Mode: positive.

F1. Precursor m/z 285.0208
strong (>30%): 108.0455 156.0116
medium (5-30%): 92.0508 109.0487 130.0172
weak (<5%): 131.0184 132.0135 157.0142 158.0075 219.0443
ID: [M+H]+ of Sulfachloropyridazine (C10H9ClN4O2S); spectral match. Nc1ccc(S(=O)(=O)Nc2ccc(Cl)nn2)cc1. RT 3.6 min.
Annotated peaks: 92.0508 C6H6N+ (piece *c1ccc(N)cc1); 108.0455 C6H6NO+; 130.0172 C4H5ClN3+ (piece *Nc1ccc(Cl)nn1); 156.0116 C6H6NO2S+ (piece *S(=O)(=O)c1ccc(N)cc1)

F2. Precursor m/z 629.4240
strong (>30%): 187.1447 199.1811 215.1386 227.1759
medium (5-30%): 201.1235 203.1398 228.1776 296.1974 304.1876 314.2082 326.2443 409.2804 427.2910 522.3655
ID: Likely formula C30H56N6O8 ([M+H]+, ion C30H57N6O8+). Confidence 0.99. RT 4.7 min.
Annotated peaks: 187.1447 C9H19N2O2+; 199.1811 C11H23N2O+; 201.1235 C9H17N2O3+; 203.1398 C9H19N2O3+; 215.1386 C10H19N2O3+; 227.1759 C12H23N2O2+; 522.3655 C27H48N5O5+

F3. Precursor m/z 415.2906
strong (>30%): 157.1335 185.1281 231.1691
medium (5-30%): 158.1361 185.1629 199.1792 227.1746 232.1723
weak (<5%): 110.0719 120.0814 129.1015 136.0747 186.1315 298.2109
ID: Likely formula C20H38N4O5 ([M+H]+, ion C20H39N4O5+). Confidence 0.98. RT 4.1 min.
Annotated peaks: 157.1335 C8H17N2O+; 185.1281 C9H17N2O2+; 185.1629 C10H21N2O+; 199.1792 C11H23N2O+; 227.1746 C12H23N2O2+; 231.1691 C11H23N2O3+; 298.2109 C15H28N3O3+

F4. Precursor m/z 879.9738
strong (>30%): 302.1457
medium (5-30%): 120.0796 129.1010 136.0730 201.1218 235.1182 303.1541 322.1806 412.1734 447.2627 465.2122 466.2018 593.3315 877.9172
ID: Unassigned. RT 6.0 min.

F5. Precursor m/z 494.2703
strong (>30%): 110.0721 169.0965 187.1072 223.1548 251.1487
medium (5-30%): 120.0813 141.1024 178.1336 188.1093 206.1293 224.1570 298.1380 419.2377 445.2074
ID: No confident match or formula. RT 3.9 min.

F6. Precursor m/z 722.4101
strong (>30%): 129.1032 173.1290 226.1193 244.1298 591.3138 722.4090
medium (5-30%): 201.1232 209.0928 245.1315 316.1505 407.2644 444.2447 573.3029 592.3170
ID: Likely formula C34H55N7O10 ([M+H]+, ion C34H56N7O10+). Confidence 0.99. RT 4.2 min.
Annotated peaks: 173.1290 C8H17N2O2+; 201.1232 C9H17N2O3+; 209.0928 C10H13N2O3+; 226.1193 C10H16N3O3+; 722.4090 C34H56N7O10+ precursor

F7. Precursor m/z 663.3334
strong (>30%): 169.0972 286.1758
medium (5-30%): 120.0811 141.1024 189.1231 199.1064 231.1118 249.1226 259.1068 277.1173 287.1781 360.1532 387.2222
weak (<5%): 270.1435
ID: Likely formula C31H46N6O10 ([M+H]+, ion C31H47N6O10+). Class: Polypeptides. Confidence 0.92. RT 3.8 min.
Chance of each structure for C31H46N6O10 [M+H]+: CC(NC(=O)C1CCCN1C(=O)C(NC(=O)C(Cc1ccccc1)NC(=O)C(N)CCC(=O)O)C(C)O)C(=O)NC(C(=O)O)C(C)C (in silico) (0.19); other (0.81)
Annotated peaks: 141.1024 C7H13N2O+; 169.0972 C8H13N2O2+; 189.1231 C8H17N2O3+; 231.1118 C13H15N2O2+; 249.1226 C13H17N2O3+; 286.1758 C13H24N3O4+

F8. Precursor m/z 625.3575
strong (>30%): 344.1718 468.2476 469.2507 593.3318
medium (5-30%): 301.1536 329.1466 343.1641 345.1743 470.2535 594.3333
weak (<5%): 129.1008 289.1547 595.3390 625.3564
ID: Likely formula C34H48N4O7 ([M+H]+, ion C34H49N4O7+). Confidence 0.93. RT 5.3 min.
Annotated peaks: 468.2476 C26H34N3O5+; 593.3318 C33H45N4O6+ (CH4O lost); 625.3564 C34H49N4O7+ precursor

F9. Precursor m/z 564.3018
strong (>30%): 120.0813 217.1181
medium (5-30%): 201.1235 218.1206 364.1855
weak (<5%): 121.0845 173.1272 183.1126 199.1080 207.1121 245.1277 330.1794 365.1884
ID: Likely formula C27H41N5O8 ([M+H]+, ion C27H42N5O8+). Confidence 1.00. RT 4.1 min.
Annotated peaks: 183.1126 C9H15N2O2+; 199.1080 C9H15N2O3+; 201.1235 C9H17N2O3+; 217.1181 C9H17N2O4+; 245.1277 C14H17N2O2+

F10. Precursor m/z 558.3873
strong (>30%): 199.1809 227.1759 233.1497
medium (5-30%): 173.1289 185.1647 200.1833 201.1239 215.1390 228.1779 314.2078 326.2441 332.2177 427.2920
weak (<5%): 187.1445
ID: Likely formula C27H51N5O7 ([M+H]+, ion C27H52N5O7+). Confidence 0.99. RT 4.9 min.
Annotated peaks: 173.1289 C8H17N2O2+; 185.1647 C10H21N2O+; 187.1445 C9H19N2O2+; 199.1809 C11H23N2O+; 201.1239 C9H17N2O3+; 215.1390 C10H19N2O3+; 227.1759 C12H23N2O2+; 233.1497 C10H21N2O4+; 314.2078 C15H28N3O4+; 326.2441 C17H32N3O3+; 332.2177 C15H30N3O5+

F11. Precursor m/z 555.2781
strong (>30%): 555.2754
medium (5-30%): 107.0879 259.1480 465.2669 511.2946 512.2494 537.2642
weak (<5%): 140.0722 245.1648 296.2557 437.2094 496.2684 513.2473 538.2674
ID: Best formula C27H36FN8O2P as [M+H]+; not identified further. RT 8.2 min.

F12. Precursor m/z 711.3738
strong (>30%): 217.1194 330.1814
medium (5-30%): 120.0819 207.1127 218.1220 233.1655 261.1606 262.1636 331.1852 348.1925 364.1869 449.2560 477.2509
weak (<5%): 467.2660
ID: Likely formula C36H50N6O9 ([M+H]+, ion C36H51N6O9+). Confidence 0.96. RT 4.9 min.
Annotated peaks: 207.1127 C11H15N2O2+; 233.1655 C14H21N2O+; 261.1606 C15H21N2O2+

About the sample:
Species: Homo sapiens
MS platform: maXis
Study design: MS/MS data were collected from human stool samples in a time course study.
Method: maXis instrument, MS/MS
Material: stool
Project: Human Stool Study from Human Stool
